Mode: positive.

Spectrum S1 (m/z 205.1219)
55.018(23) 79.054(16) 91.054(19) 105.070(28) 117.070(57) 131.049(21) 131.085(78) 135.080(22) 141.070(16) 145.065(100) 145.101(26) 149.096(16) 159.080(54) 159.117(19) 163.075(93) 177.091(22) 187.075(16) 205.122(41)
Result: Composition C13H17O2+; not identified further. RT = 2.9 min.
Peaks:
- 55.018: C3H3O+
- 79.054: C6H7+
- 91.054: C7H7+
- 105.070: C8H9+
- 117.070: C9H9+ (C4H8O2 lost)
- 131.049: C9H7O+ (C4H10O lost)
- 131.085: C10H11+ (C3H6O2 lost)
- 135.080: C9H11O+ (C4H6O lost)
- 141.070: C11H9+ (C2H8O2 lost)
- 145.065: C10H9O+ (C3H8O lost)
- 145.101: C11H13+ (C2H4O2 lost)
- 149.096: C10H13O+ (C3H4O lost)
- 159.080: C11H11O+ (C2H6O lost)
- 159.117: C12H15+ (CH2O2 lost)
- 163.075: C10H11O2+ (C3H6 lost)
- 177.091: C11H13O2+ (C2H4 lost)
- 205.122: C13H17O2+ precursor

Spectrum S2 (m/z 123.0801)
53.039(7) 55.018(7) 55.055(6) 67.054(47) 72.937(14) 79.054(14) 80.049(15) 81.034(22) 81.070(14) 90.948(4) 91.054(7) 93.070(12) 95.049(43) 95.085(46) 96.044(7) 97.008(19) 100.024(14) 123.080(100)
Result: Composition C8H11O+; not identified further. RT = 3.0 min.
Peaks:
- 53.039: C4H5+ (C4H6O lost)
- 55.018: C3H3O+ (C5H8 lost)
- 55.055: C4H7+ (C4H4O lost)
- 67.054: C5H7+ (C3H4O lost)
- 79.054: C6H7+ (C2H4O lost)
- 81.034: C5H5O+ (C3H6 lost)
- 81.070: C6H9+ (C2H2O lost)
- 91.054: C7H7+ (CH4O lost)
- 93.070: C7H9+ (CH2O lost)
- 95.049: C6H7O+ (C2H4 lost)
- 95.085: C7H11+ (CO lost)
- 123.080: C8H11O+ precursor

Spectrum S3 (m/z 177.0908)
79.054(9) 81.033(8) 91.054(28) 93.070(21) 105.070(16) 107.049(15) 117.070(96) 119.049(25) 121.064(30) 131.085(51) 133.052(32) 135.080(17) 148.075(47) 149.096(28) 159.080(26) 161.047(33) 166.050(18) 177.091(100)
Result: Composition C11H13O2+; not identified further. RT = 3.0 min.
Peaks:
- 79.054: C6H7+ (C5H6O2 lost)
- 81.033: C5H5O+ (C6H8O lost)
- 91.054: C7H7+ (C4H6O2 lost)
- 93.070: C7H9+ (C4H4O2 lost)
- 105.070: C8H9+ (C3H4O2 lost)
- 107.049: C7H7O+ (C4H6O lost)
- 117.070: C9H9+ (C2H4O2 lost)
- 119.049: C8H7O+ (C3H6O lost)
- 121.064: C8H9O+ (C3H4O lost)
- 131.085: C10H11+ (CH2O2 lost)
- 135.080: C9H11O+ (C2H2O lost)
- 149.096: C10H13O+ (CO lost)
- 159.080: C11H11O+ (H2O lost)
- 177.091: C11H13O2+ precursor

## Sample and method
Source: Mus musculus
Mass spectrometer: Q Exactive
Preparation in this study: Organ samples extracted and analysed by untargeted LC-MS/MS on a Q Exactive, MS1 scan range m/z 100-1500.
This injection: sex: female
Study: ABX 3D Mouse Plates 22-28
Tags: 3DMouse
